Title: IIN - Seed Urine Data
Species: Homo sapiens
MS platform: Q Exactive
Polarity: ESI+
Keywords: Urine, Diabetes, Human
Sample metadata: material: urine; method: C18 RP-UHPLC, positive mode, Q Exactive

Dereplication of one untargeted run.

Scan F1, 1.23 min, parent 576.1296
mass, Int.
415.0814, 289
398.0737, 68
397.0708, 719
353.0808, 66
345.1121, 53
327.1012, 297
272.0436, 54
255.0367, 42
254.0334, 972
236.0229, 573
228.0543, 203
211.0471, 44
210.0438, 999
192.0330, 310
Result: Not annotated.

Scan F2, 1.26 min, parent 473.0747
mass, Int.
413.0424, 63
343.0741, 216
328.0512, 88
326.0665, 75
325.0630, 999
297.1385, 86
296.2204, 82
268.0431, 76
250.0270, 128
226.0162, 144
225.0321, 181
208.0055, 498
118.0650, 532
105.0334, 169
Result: No confident match or formula.

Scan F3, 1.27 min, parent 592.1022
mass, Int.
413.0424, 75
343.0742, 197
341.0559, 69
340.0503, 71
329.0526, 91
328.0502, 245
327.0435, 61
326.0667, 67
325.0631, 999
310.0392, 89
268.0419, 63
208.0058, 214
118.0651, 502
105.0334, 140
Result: Unknown.

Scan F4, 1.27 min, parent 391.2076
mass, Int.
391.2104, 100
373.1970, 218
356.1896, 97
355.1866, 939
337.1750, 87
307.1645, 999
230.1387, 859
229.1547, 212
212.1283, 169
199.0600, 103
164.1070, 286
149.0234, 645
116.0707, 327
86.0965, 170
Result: Ion C17H31N2O8+, likely [M+H]+ of C17H30N2O8; structure open.
Chance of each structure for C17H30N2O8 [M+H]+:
  CC(C)CC(NCC(=O)C(O)C(O)C(O)CO)C(=O)N1CCCC1C(=O)O (in silico) (15%)
  other (85%)
Assigned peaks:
  86.0965 C5H12N+
  116.0707 C5H10NO2+
  149.0234 C8H5O3+
  164.1070 C10H14NO+
  199.0600 C9H11O5+
  212.1283 C11H18NO3+
  229.1547 C11H21N2O3+
  230.1387 C11H20NO4+
  307.1645 C16H23N2O4+ (loss of CH8O4)
  337.1750 C17H25N2O5+ (loss of 3 H2O)
  355.1866 C17H27N2O6+ (loss of 2 H2O)
  373.1970 C17H29N2O7+ (loss of H2O)
  391.2104 precursor

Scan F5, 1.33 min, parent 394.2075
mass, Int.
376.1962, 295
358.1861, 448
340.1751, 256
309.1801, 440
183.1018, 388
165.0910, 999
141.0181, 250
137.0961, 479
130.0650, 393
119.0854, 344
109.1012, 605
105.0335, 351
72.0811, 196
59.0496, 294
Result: Tentative composition C17H32NO9+.
Assigned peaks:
  59.0496 C3H7O+
  72.0811 C4H10N+
  105.0335 C7H5O+
  109.1012 C8H13+
  119.0854 C9H11+
  130.0650 C9H8N+
  137.0961 C9H13O+
  141.0181 C6H5O4+
  165.0910 C10H13O2+
  183.1018 C10H15O3+
  340.1751 C17H26NO6+ (loss of 3 H2O)
  358.1861 C17H28NO7+ (loss of 2 H2O)
  376.1962 C17H30NO8+ (loss of H2O)

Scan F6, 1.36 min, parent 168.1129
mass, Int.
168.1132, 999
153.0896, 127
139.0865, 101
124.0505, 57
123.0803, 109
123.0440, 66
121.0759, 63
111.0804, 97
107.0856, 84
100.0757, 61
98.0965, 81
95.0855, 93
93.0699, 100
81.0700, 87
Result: Composition C8H14N3O+; not identified further.
Assigned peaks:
  81.0700 C6H9+ (loss of C2H5N3O)
  93.0699 C7H9+ (loss of CH5N3O)
  95.0855 C7H11+ (loss of CH3N3O)
  98.0965 C6H12N+ (loss of C2H2N2O)
  100.0757 C5H10NO+ (loss of C3H4N2)
  111.0804 C7H11O+ (loss of CH3N3)
  121.0759 C7H9N2+ (loss of CH5NO)
  124.0505 C5H6N3O+ (loss of C3H8)
  139.0865 C7H11N2O+ (loss of CH3N)
  153.0896 C7H11N3O+•
  168.1132 precursor

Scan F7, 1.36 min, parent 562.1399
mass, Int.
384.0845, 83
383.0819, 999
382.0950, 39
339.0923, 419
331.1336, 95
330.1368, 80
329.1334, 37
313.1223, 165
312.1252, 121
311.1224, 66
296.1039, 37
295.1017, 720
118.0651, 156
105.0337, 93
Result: Unassigned.

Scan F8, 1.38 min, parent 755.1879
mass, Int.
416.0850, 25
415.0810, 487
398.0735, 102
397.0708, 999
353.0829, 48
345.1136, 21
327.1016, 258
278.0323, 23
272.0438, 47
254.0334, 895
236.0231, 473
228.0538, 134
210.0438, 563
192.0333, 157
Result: No confident match or formula.
